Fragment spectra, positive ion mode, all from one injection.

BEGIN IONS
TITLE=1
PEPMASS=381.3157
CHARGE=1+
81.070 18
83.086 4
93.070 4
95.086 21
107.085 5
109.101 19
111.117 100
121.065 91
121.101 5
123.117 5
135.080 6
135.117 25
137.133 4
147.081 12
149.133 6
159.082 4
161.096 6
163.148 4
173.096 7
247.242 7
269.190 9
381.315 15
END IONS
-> Ion formula C27H41O+; adduct and structure open. Likely class: Steroids and steroid derivatives. RT 9.7 min.
Peak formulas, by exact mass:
m/z 81.070 C6H9+
m/z 95.086 C7H11+
m/z 107.085 C8H11+
m/z 109.101 C8H13+
m/z 111.117 C8H15+
m/z 121.065 C8H9O+
m/z 121.101 C9H13+
m/z 123.117 C9H15+
m/z 135.080 C9H11O+
m/z 135.117 C10H15+
m/z 147.081 C10H11O+
m/z 149.133 C11H17+
m/z 161.096 C11H13O+
m/z 173.096 C12H13O+
m/z 247.242 C18H31+
m/z 269.190 C19H25O+
m/z 381.315 C27H41O+ precursor

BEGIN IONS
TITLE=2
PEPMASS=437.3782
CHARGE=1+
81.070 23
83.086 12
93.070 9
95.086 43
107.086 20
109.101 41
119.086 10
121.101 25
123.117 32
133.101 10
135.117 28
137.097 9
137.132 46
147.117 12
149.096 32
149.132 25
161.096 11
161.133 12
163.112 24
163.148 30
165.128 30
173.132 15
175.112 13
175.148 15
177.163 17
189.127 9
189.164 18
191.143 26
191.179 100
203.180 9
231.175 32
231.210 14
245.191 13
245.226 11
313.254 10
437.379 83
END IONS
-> Ion formula probably C31H49O+. Likely class: Prenol lipids. RT 9.7 min.
Peak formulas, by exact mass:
m/z 81.070 C6H9+
m/z 83.086 C6H11+
m/z 93.070 C7H9+
m/z 95.086 C7H11+
m/z 107.086 C8H11+
m/z 109.101 C8H13+
m/z 119.086 C9H11+
m/z 121.101 C9H13+
m/z 123.117 C9H15+
m/z 133.101 C10H13+
m/z 135.117 C10H15+
m/z 137.097 C9H13O+
m/z 137.132 C10H17+
m/z 147.117 C11H15+
m/z 149.096 C10H13O+
m/z 149.132 C11H17+
m/z 161.096 C11H13O+
m/z 161.133 C12H17+
m/z 163.112 C11H15O+
m/z 163.148 C12H19+
m/z 165.128 C11H17O+
m/z 173.132 C13H17+
m/z 175.112 C12H15O+
m/z 175.148 C13H19+
m/z 177.163 C13H21+
m/z 189.127 C13H17O+
m/z 189.164 C14H21+
m/z 191.143 C13H19O+
m/z 191.179 C14H23+
m/z 203.180 C15H23+
m/z 231.175 C16H23O+
m/z 231.210 C17H27+
m/z 245.191 C17H25O+
m/z 245.226 C18H29+
m/z 313.254 C22H33O+
m/z 437.379 C31H49O+ precursor

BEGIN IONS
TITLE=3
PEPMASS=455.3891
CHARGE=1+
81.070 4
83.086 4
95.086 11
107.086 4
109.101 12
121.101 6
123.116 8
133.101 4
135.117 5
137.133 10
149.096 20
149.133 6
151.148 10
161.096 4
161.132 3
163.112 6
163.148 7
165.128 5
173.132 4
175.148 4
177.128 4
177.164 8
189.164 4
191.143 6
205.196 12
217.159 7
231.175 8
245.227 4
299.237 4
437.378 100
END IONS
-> Likely formula C31H50O2 ([M+H]+, ion C31H51O2+). RT 9.9 min.
Peak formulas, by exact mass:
m/z 95.086 C7H11+
m/z 109.101 C8H13+
m/z 121.101 C9H13+
m/z 123.116 C9H15+
m/z 135.117 C10H15+
m/z 137.133 C10H17+
m/z 149.096 C10H13O+
m/z 149.133 C11H17+
m/z 151.148 C11H19+
m/z 163.112 C11H15O+
m/z 163.148 C12H19+
m/z 165.128 C11H17O+
m/z 175.148 C13H19+
m/z 177.164 C13H21+
m/z 189.164 C14H21+
m/z 191.143 C13H19O+
m/z 205.196 C15H25+
m/z 217.159 C15H21O+
m/z 231.175 C16H23O+
m/z 437.378 C31H49O+ (loss of H2O)

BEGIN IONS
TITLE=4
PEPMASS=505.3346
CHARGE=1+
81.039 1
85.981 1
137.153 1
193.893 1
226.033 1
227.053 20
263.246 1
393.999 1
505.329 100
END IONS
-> No confident match or formula. RT 9.7 min.

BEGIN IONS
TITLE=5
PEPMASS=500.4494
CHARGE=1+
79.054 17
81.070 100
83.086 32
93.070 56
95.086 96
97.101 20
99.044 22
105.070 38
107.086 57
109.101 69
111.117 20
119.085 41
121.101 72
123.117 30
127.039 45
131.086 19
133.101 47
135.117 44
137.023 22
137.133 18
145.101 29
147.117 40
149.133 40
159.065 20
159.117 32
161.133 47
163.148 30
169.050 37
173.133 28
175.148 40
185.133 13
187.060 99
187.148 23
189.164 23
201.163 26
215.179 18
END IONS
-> Likely formula C33H54O2 ([M+NH4]+, ion C33H58NO2+). Likely class: Prenol lipids. RT 9.6 min.
Peak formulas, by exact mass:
m/z 79.054 C6H7+
m/z 81.070 C6H9+
m/z 83.086 C6H11+
m/z 93.070 C7H9+
m/z 95.086 C7H11+
m/z 97.101 C7H13+
m/z 99.044 C5H7O2+
m/z 105.070 C8H9+
m/z 107.086 C8H11+
m/z 109.101 C8H13+
m/z 111.117 C8H15+
m/z 119.085 C9H11+
m/z 121.101 C9H13+
m/z 123.117 C9H15+
m/z 131.086 C10H11+
m/z 133.101 C10H13+
m/z 135.117 C10H15+
m/z 137.133 C10H17+
m/z 145.101 C11H13+
m/z 147.117 C11H15+
m/z 149.133 C11H17+
m/z 159.117 C12H15+
m/z 161.133 C12H17+
m/z 163.148 C12H19+
m/z 173.133 C13H17+
m/z 175.148 C13H19+
m/z 185.133 C14H17+
m/z 187.148 C14H19+
m/z 189.164 C14H21+
m/z 201.163 C15H21+
m/z 215.179 C16H23+

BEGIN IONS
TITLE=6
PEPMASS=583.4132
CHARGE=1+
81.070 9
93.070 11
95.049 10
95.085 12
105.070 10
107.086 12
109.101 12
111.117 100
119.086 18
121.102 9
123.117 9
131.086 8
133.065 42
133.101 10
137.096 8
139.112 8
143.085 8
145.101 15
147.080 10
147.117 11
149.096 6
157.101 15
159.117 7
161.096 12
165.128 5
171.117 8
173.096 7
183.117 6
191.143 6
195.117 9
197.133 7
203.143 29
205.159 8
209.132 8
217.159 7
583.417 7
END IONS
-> Ion formula C40H55O3+; adduct and structure open. Likely class: Prenol lipids. RT 10.0 min.
Peak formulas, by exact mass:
m/z 81.070 C6H9+
m/z 93.070 C7H9+
m/z 95.049 C6H7O+
m/z 95.085 C7H11+
m/z 105.070 C8H9+
m/z 107.086 C8H11+
m/z 109.101 C8H13+
m/z 111.117 C8H15+
m/z 119.086 C9H11+
m/z 121.102 C9H13+
m/z 123.117 C9H15+
m/z 131.086 C10H11+
m/z 133.065 C9H9O+
m/z 133.101 C10H13+
m/z 137.096 C9H13O+
m/z 139.112 C9H15O+
m/z 143.085 C11H11+
m/z 145.101 C11H13+
m/z 147.080 C10H11O+
m/z 147.117 C11H15+
m/z 149.096 C10H13O+
m/z 157.101 C12H13+
m/z 159.117 C12H15+
m/z 161.096 C11H13O+
m/z 165.128 C11H17O+
m/z 171.117 C13H15+
m/z 173.096 C12H13O+
m/z 183.117 C14H15+
m/z 191.143 C13H19O+
m/z 195.117 C15H15+
m/z 197.133 C15H17+
m/z 203.143 C14H19O+
m/z 205.159 C14H21O+
m/z 209.132 C16H17+
m/z 217.159 C15H21O+
m/z 583.417 C40H55O3+ precursor

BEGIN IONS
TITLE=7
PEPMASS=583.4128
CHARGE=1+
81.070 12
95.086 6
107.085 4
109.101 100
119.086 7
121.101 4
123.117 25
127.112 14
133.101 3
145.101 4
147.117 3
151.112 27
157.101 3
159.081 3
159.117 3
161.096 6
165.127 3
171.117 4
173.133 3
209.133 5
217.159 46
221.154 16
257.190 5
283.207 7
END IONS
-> Ion formula C40H55O3+; adduct and structure open. Another ion of the same compound would help confirm this. RT 10.3 min.
Peak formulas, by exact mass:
m/z 81.070 C6H9+
m/z 95.086 C7H11+
m/z 109.101 C8H13+
m/z 119.086 C9H11+
m/z 121.101 C9H13+
m/z 123.117 C9H15+
m/z 127.112 C8H15O+
m/z 145.101 C11H13+
m/z 151.112 C10H15O+
m/z 161.096 C11H13O+
m/z 171.117 C13H15+
m/z 209.133 C16H17+
m/z 217.159 C15H21O+
m/z 221.154 C14H21O2+
m/z 257.190 C18H25O+
m/z 283.207 C20H27O+

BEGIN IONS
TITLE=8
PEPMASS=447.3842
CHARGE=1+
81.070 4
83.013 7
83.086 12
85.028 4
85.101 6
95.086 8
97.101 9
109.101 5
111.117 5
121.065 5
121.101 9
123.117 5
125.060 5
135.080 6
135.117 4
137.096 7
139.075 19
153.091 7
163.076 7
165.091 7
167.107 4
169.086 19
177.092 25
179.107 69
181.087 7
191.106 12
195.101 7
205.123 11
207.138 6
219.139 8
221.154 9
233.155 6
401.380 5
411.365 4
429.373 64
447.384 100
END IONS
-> Ion formula C29H51O3+; adduct and structure open. Likely class: Prenol lipids. RT 9.9 min.
Peak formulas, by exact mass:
m/z 81.070 C6H9+
m/z 83.013 C4H3O2+
m/z 83.086 C6H11+
m/z 85.028 C4H5O2+
m/z 85.101 C6H13+
m/z 95.086 C7H11+
m/z 97.101 C7H13+
m/z 109.101 C8H13+
m/z 111.117 C8H15+
m/z 121.065 C8H9O+
m/z 121.101 C9H13+
m/z 123.117 C9H15+
m/z 125.060 C7H9O2+
m/z 135.080 C9H11O+
m/z 135.117 C10H15+
m/z 137.096 C9H13O+
m/z 139.075 C8H11O2+
m/z 153.091 C9H13O2+
m/z 163.076 C10H11O2+
m/z 165.091 C10H13O2+
m/z 167.107 C10H15O2+
m/z 169.086 C9H13O3+
m/z 177.092 C11H13O2+
m/z 179.107 C11H15O2+
m/z 181.087 C10H13O3+
m/z 191.106 C12H15O2+
m/z 195.101 C11H15O3+
m/z 205.123 C13H17O2+
m/z 207.138 C13H19O2+
m/z 219.139 C14H19O2+
m/z 221.154 C14H21O2+
m/z 233.155 C15H21O2+
m/z 401.380 C28H49O+ (loss of CH2O2)
m/z 411.365 C29H47O+ (loss of 2 H2O)
m/z 429.373 C29H49O2+ (loss of H2O)
m/z 447.384 C29H51O3+ precursor

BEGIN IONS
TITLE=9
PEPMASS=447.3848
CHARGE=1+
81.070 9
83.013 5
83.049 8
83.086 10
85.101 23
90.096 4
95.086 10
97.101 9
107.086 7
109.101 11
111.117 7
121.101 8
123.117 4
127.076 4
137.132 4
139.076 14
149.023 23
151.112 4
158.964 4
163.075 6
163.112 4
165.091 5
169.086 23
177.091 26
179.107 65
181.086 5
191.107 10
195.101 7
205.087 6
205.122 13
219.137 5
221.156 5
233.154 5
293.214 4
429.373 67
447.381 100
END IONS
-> Ion formula C29H51O3+; adduct and structure open. Likely class: Prenol lipids. RT 10.1 min.
Peak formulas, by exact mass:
m/z 81.070 C6H9+
m/z 83.013 C4H3O2+
m/z 83.049 C5H7O+
m/z 83.086 C6H11+
m/z 85.101 C6H13+
m/z 95.086 C7H11+
m/z 97.101 C7H13+
m/z 107.086 C8H11+
m/z 109.101 C8H13+
m/z 111.117 C8H15+
m/z 121.101 C9H13+
m/z 123.117 C9H15+
m/z 127.076 C7H11O2+
m/z 137.132 C10H17+
m/z 139.076 C8H11O2+
m/z 151.112 C10H15O+
m/z 163.075 C10H11O2+
m/z 163.112 C11H15O+
m/z 165.091 C10H13O2+
m/z 169.086 C9H13O3+
m/z 177.091 C11H13O2+
m/z 179.107 C11H15O2+
m/z 181.086 C10H13O3+
m/z 191.107 C12H15O2+
m/z 195.101 C11H15O3+
m/z 205.122 C13H17O2+
m/z 219.137 C14H19O2+
m/z 233.154 C15H21O2+
m/z 429.373 C29H49O2+ (loss of H2O)
m/z 447.381 C29H51O3+ precursor

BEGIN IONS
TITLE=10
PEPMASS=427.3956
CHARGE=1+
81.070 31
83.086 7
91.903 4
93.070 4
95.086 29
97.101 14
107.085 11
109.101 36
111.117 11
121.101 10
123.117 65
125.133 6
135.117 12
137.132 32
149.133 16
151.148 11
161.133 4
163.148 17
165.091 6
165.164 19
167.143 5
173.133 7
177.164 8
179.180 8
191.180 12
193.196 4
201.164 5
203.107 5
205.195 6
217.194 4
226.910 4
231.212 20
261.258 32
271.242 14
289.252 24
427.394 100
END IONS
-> Likely formula C30H50O ([M+H]+, ion C30H51O+). Likely class: Prenol lipids. RT 9.6 min.
Ranked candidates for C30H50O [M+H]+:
48% Friedelin, CC1C(=O)CCC2C1(C)CCC1C2(C)CCC2(C)C3CC(C)(C)CCC3(C)CCC12C
8% Germanicol, CC1(C)C=C2C3CCC4C5(C)CCC(O)C(C)(C)C5CCC4(C)C3(C)CCC2(C)CC1
5% CC1C(=O)CCC2C1(C)CCC1(C)C3(C)CCC4(C)CCC(C)(C)CC4C3CCC21C
3% CC1CC(C)(C)CC2C1CCC1(C)C3CCC4(C)C(C)C(=O)CCC4C3(C)CCC21C
36% other
Peak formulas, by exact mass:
m/z 81.070 C6H9+
m/z 83.086 C6H11+
m/z 93.070 C7H9+
m/z 95.086 C7H11+
m/z 97.101 C7H13+
m/z 107.085 C8H11+
m/z 109.101 C8H13+
m/z 111.117 C8H15+
m/z 121.101 C9H13+
m/z 123.117 C9H15+
m/z 125.133 C9H17+
m/z 135.117 C10H15+
m/z 137.132 C10H17+
m/z 149.133 C11H17+
m/z 151.148 C11H19+
m/z 161.133 C12H17+
m/z 163.148 C12H19+
m/z 165.164 C12H21+
m/z 167.143 C11H19O+
m/z 173.133 C13H17+
m/z 177.164 C13H21+
m/z 179.180 C13H23+
m/z 191.180 C14H23+
m/z 193.196 C14H25+
m/z 201.164 C15H21+
m/z 205.195 C15H25+
m/z 217.194 C16H25+
m/z 231.212 C17H27+
m/z 261.258 C19H33+
m/z 271.242 C20H31+
m/z 289.252 C20H33O+
m/z 427.394 C30H51O+ precursor

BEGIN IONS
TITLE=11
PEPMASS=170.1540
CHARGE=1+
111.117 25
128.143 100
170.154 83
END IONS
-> Likely formula C10H19NO ([M+H]+, ion C10H20NO+). RT 9.6 min.
Ranked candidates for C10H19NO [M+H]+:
30% N-oct-7-enylacetamide, C=CCCCCCCNC(C)=O
70% other
Peak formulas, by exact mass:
m/z 111.117 C8H15+ (loss of C2H5NO)
m/z 128.143 C8H18N+ (loss of C2H2O)
m/z 170.154 C10H20NO+ precursor

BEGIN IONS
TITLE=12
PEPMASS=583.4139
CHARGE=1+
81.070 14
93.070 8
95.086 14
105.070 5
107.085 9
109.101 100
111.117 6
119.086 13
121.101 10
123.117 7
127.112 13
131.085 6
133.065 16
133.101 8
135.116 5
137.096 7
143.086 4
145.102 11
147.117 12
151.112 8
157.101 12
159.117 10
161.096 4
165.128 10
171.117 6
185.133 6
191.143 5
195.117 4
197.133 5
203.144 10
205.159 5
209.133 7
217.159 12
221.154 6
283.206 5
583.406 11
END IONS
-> Ion formula C40H55O3+; adduct and structure open. Likely class: Prenol lipids. RT 10.1 min.
Peak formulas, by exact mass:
m/z 81.070 C6H9+
m/z 93.070 C7H9+
m/z 95.086 C7H11+
m/z 105.070 C8H9+
m/z 107.085 C8H11+
m/z 109.101 C8H13+
m/z 111.117 C8H15+
m/z 119.086 C9H11+
m/z 121.101 C9H13+
m/z 123.117 C9H15+
m/z 127.112 C8H15O+
m/z 131.085 C10H11+
m/z 133.065 C9H9O+
m/z 133.101 C10H13+
m/z 135.116 C10H15+
m/z 137.096 C9H13O+
m/z 143.086 C11H11+
m/z 145.102 C11H13+
m/z 147.117 C11H15+
m/z 151.112 C10H15O+
m/z 157.101 C12H13+
m/z 159.117 C12H15+
m/z 161.096 C11H13O+
m/z 165.128 C11H17O+
m/z 171.117 C13H15+
m/z 185.133 C14H17+
m/z 191.143 C13H19O+
m/z 195.117 C15H15+
m/z 197.133 C15H17+
m/z 203.144 C14H19O+
m/z 205.159 C14H21O+
m/z 209.133 C16H17+
m/z 217.159 C15H21O+
m/z 221.154 C14H21O2+
m/z 283.206 C20H27O+

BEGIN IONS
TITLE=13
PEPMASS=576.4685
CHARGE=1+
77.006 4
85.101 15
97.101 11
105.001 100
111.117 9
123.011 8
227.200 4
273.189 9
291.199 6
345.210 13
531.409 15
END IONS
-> Likely formula C32H62O5S ([M+NH4]+, ion C32H66NO5S+). Likely class: Carboxylic acids and derivatives. RT 10.5 min.
Peak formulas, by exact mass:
m/z 77.006 C2H5OS+
m/z 85.101 C6H13+
m/z 97.101 C7H13+
m/z 105.001 C3H5O2S+
m/z 111.117 C8H15+
m/z 123.011 C3H7O3S+
m/z 273.189 C15H29O2S+
m/z 291.199 C15H31O3S+
m/z 531.409 C30H59O5S+ (loss of C2H7N)

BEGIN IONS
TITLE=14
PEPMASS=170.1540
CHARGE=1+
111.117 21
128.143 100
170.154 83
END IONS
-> Likely formula C10H19NO ([M+H]+, ion C10H20NO+). RT 10.0 min.
Peak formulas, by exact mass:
m/z 111.117 C8H15+ (loss of C2H5NO)
m/z 128.143 C8H18N+ (loss of C2H2O)
m/z 170.154 C10H20NO+ precursor

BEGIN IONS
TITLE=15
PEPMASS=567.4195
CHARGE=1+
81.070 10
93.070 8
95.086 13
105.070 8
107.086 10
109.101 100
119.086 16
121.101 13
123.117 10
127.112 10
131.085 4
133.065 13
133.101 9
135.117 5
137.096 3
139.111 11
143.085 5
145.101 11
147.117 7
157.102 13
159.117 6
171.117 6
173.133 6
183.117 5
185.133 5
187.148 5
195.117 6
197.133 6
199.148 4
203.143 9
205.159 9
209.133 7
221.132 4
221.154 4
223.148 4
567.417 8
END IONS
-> Ion formula C40H55O2+; adduct and structure open. Likely class: Prenol lipids. RT 10.0 min.
Peak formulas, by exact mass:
m/z 81.070 C6H9+
m/z 93.070 C7H9+
m/z 95.086 C7H11+
m/z 105.070 C8H9+
m/z 107.086 C8H11+
m/z 109.101 C8H13+
m/z 119.086 C9H11+
m/z 121.101 C9H13+
m/z 123.117 C9H15+
m/z 127.112 C8H15O+
m/z 133.065 C9H9O+
m/z 133.101 C10H13+
m/z 135.117 C10H15+
m/z 139.111 C9H15O+
m/z 143.085 C11H11+
m/z 145.101 C11H13+
m/z 147.117 C11H15+
m/z 157.102 C12H13+
m/z 159.117 C12H15+
m/z 171.117 C13H15+
m/z 173.133 C13H17+
m/z 183.117 C14H15+
m/z 185.133 C14H17+
m/z 187.148 C14H19+
m/z 195.117 C15H15+
m/z 197.133 C15H17+
m/z 199.148 C15H19+
m/z 203.143 C14H19O+
m/z 205.159 C14H21O+
m/z 209.133 C16H17+
m/z 221.154 C14H21O2+
m/z 223.148 C17H19+
m/z 567.417 C40H55O2+ precursor

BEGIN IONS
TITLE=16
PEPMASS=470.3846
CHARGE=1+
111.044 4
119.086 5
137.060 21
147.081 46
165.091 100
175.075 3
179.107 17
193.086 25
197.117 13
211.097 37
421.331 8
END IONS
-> Ion formula probably C27H52NO5+. RT 9.5 min.
Peak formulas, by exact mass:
m/z 119.086 C9H11+
m/z 137.060 C8H9O2+
m/z 147.081 C10H11O+
m/z 165.091 C10H13O2+
m/z 179.107 C11H15O2+
m/z 193.086 C11H13O3+
m/z 197.117 C11H17O3+
m/z 211.097 C11H15O4+
m/z 421.331 C26H45O4+ (loss of CH7NO)

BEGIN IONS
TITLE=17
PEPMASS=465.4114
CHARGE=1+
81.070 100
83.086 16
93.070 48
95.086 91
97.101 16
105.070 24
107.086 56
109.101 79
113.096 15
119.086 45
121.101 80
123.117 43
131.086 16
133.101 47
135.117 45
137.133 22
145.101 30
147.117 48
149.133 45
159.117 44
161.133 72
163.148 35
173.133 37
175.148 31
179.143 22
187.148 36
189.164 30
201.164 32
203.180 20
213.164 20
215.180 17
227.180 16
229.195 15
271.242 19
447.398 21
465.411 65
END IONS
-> Ion formula probably C33H53O+. Another ion of the same compound would help confirm this. RT 9.6 min.
Peak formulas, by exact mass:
m/z 81.070 C6H9+
m/z 83.086 C6H11+
m/z 93.070 C7H9+
m/z 95.086 C7H11+
m/z 97.101 C7H13+
m/z 105.070 C8H9+
m/z 107.086 C8H11+
m/z 109.101 C8H13+
m/z 113.096 C7H13O+
m/z 119.086 C9H11+
m/z 121.101 C9H13+
m/z 123.117 C9H15+
m/z 131.086 C10H11+
m/z 133.101 C10H13+
m/z 135.117 C10H15+
m/z 137.133 C10H17+
m/z 145.101 C11H13+
m/z 147.117 C11H15+
m/z 149.133 C11H17+
m/z 159.117 C12H15+
m/z 161.133 C12H17+
m/z 163.148 C12H19+
m/z 173.133 C13H17+
m/z 175.148 C13H19+
m/z 179.143 C12H19O+
m/z 187.148 C14H19+
m/z 189.164 C14H21+
m/z 201.164 C15H21+
m/z 203.180 C15H23+
m/z 213.164 C16H21+
m/z 215.180 C16H23+
m/z 227.180 C17H23+
m/z 229.195 C17H25+
m/z 271.242 C20H31+
m/z 447.398 C33H51+ (loss of H2O)
m/z 465.411 C33H53O+ precursor

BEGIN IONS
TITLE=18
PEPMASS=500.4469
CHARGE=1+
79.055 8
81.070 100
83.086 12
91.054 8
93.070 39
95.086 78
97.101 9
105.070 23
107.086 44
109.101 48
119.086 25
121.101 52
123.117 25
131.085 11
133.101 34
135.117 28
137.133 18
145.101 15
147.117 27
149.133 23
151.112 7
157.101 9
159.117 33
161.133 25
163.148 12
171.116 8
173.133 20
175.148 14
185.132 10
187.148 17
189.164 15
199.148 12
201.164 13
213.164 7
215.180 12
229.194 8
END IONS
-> Likely formula C33H54O2 ([M+NH4]+, ion C33H58NO2+). Likely class: Prenol lipids. RT 9.7 min.
Peak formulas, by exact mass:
m/z 79.055 C6H7+
m/z 81.070 C6H9+
m/z 83.086 C6H11+
m/z 91.054 C7H7+
m/z 93.070 C7H9+
m/z 95.086 C7H11+
m/z 97.101 C7H13+
m/z 105.070 C8H9+
m/z 107.086 C8H11+
m/z 109.101 C8H13+
m/z 119.086 C9H11+
m/z 121.101 C9H13+
m/z 123.117 C9H15+
m/z 131.085 C10H11+
m/z 133.101 C10H13+
m/z 135.117 C10H15+
m/z 137.133 C10H17+
m/z 145.101 C11H13+
m/z 147.117 C11H15+
m/z 149.133 C11H17+
m/z 151.112 C10H15O+
m/z 157.101 C12H13+
m/z 159.117 C12H15+
m/z 161.133 C12H17+
m/z 163.148 C12H19+
m/z 171.116 C13H15+
m/z 173.133 C13H17+
m/z 175.148 C13H19+
m/z 185.132 C14H17+
m/z 187.148 C14H19+
m/z 189.164 C14H21+
m/z 199.148 C15H19+
m/z 201.164 C15H21+
m/z 213.164 C16H21+
m/z 215.180 C16H23+
m/z 229.194 C17H25+

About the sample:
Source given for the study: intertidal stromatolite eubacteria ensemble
Instrument: Q Exactive
Preparation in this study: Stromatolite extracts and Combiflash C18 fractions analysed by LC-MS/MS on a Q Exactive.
Setting: intertidal pool
Data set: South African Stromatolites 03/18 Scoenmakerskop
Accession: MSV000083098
